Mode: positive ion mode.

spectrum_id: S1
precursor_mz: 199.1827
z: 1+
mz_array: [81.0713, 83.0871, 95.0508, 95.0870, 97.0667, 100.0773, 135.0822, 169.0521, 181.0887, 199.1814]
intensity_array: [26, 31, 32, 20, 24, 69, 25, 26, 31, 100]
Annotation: No confident match or formula. Observed at 0.4 min.

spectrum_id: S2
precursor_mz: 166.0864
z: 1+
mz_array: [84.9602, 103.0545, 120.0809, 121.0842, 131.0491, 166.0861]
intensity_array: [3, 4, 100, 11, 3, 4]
label: [null, null, "C8H10N+ (loss of CH2O2)", null, null, "C9H12NO2+ (precursor)"]
Annotation: Composition C9H12NO2+; not identified further. May be an in-source fragment. Estimated probability 1.00. Observed at 0.8 min.

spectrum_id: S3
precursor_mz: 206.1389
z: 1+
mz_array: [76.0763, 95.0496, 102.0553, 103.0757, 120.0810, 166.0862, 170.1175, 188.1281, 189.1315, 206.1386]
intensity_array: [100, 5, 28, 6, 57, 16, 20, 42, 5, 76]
label: ["C3H10NO+", "C6H7O+", "C4H8NO2+", "C5H11O2+", "C8H10N+ (loss of CH10O4)", null, "C9H16NO2+ (loss of 2 H2O)", "C9H18NO3+ (loss of H2O)", null, "C9H20NO4+ (precursor)"]
Annotation: Composition C9H20NO4+; not identified further. Estimated probability 1.00. Observed at 0.6 min.

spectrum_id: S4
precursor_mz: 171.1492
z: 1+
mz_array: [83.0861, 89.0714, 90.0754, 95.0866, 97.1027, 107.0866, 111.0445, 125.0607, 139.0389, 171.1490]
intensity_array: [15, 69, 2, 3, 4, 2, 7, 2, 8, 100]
label: ["C6H11+ (loss of C3H8N2O)", "C3H9N2O+ (loss of C6H10)", null, "C7H11+ (loss of C2H8N2O)", null, null, null, null, null, "C9H19N2O+ (precursor)"]
Annotation: Likely formula C9H18N2O ([M+H]+, ion C9H19N2O+). Estimated probability 0.91. Observed at 0.2 min.
Structure candidates for C9H18N2O [M+H]+, most likely first: 3-Cyclohexyl-1,1-dimethylurea, CN(C)C(=O)NC1CCCCC1: 25%; 1-Cyclohexyl-3-ethylurea, CCNC(=O)NC1CCCCC1: 5%; not listed: 70%

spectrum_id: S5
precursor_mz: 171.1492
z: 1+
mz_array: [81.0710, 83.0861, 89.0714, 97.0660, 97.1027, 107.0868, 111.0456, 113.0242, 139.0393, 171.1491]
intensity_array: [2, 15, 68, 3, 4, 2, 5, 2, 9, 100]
label: [null, "C6H11+ (loss of C3H8N2O)", "C3H9N2O+ (loss of C6H10)", null, null, null, null, null, null, "C9H19N2O+ (precursor)"]
Annotation: Likely formula C9H18N2O ([M+H]+, ion C9H19N2O+). Estimated probability 0.91. Observed at 0.3 min.
Structure candidates for C9H18N2O [M+H]+, most likely first: 3-Cyclohexyl-1,1-dimethylurea, CN(C)C(=O)NC1CCCCC1: 25%; 1-Cyclohexyl-3-ethylurea, CCNC(=O)NC1CCCCC1: 5%; not listed: 70%

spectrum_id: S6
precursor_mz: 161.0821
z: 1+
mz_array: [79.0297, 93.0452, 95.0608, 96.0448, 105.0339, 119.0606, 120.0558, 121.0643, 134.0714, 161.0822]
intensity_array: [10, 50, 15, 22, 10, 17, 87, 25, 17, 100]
label: ["C4H3N2+ (loss of C4H6N2)", "C5H5N2+ (loss of C3H4N2)", "C5H7N2+ (loss of C3H2N2)", null, null, "C7H7N2+ (loss of CH2N2)", "C6H6N3+ (loss of C2H3N)", "C6H7N3+•", "C7H8N3+ (loss of HCN)", "C8H9N4+ (precursor)"]
Annotation: Composition C8H9N4+; not identified further. Estimated probability 0.97. Observed at 0.3 min.

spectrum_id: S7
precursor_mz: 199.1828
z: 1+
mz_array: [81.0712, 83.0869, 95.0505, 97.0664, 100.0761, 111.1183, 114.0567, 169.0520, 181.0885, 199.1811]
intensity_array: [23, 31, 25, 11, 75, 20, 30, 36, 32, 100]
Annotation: Not annotated. Observed at 0.3 min.

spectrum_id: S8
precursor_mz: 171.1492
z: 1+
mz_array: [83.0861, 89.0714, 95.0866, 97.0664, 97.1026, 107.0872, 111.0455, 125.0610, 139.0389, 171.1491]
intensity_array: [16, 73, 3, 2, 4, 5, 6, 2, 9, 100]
label: ["C6H11+ (loss of C3H8N2O)", "C3H9N2O+ (loss of C6H10)", "C7H11+ (loss of C2H8N2O)", null, null, null, null, null, null, "C9H19N2O+ (precursor)"]
Annotation: Likely formula C9H18N2O ([M+H]+, ion C9H19N2O+). Estimated probability 0.91. Observed at 0.4 min.
Structure candidates for C9H18N2O [M+H]+, most likely first: 3-Cyclohexyl-1,1-dimethylurea, CN(C)C(=O)NC1CCCCC1: 25%; 1-Cyclohexyl-3-ethylurea, CCNC(=O)NC1CCCCC1: 5%; not listed: 70%

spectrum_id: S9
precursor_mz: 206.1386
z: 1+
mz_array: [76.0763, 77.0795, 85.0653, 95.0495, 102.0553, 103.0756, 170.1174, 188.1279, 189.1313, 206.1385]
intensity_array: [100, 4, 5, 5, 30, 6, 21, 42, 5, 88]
label: ["C3H10NO+", null, "C5H9O+", "C6H7O+", "C4H8NO2+ (piece *C(=O)NCCCO)", "C5H11O2+ (piece *C(O)C(C)(C)CO)", "C9H16NO2+ (loss of 2 H2O)", "C9H18NO3+ (loss of H2O)", null, "C9H20NO4+ (precursor)"]
Annotation: C9H19NO4, seen as [M+H]+. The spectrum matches Dexpanthenol, CC(C)(CO)C(O)C(=O)NCCCO (MSI level 2). Observed at 0.7 min.

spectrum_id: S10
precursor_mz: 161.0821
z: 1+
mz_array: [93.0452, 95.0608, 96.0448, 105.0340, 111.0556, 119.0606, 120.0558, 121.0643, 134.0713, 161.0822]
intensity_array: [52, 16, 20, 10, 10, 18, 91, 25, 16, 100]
label: ["C5H5N2+ (loss of C3H4N2)", "C5H7N2+ (loss of C3H2N2)", null, null, null, "C7H7N2+ (loss of CH2N2)", "C6H6N3+ (loss of C2H3N)", "C6H7N3+•", "C7H8N3+ (loss of HCN)", "C8H9N4+ (precursor)"]
Annotation: Composition C8H9N4+; not identified further. Estimated probability 0.97. Observed at 0.4 min.

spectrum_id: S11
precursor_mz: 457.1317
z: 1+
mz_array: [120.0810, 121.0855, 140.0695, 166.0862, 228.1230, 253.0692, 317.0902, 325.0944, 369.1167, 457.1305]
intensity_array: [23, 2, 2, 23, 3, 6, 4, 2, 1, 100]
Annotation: Unknown. Observed at 0.6 min.

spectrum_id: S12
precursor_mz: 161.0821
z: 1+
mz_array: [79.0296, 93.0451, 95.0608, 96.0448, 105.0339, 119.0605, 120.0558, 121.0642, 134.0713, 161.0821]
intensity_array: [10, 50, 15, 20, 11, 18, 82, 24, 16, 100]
label: ["C4H3N2+ (loss of C4H6N2)", "C5H5N2+ (loss of C3H4N2)", "C5H7N2+ (loss of C3H2N2)", null, null, "C7H7N2+ (loss of CH2N2)", "C6H6N3+ (loss of C2H3N)", "C6H7N3+•", "C7H8N3+ (loss of HCN)", "C8H9N4+ (precursor)"]
Annotation: Composition C8H9N4+; not identified further. Estimated probability 0.97. Observed at 0.2 min.

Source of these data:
Listed for the study as a whole: Homo sapiens, environmental samples
Mass spectrometer: Orbitrap (Q-Exactive)
Preparation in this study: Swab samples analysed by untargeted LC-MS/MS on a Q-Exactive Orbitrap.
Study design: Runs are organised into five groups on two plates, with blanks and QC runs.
Material: swab
Repository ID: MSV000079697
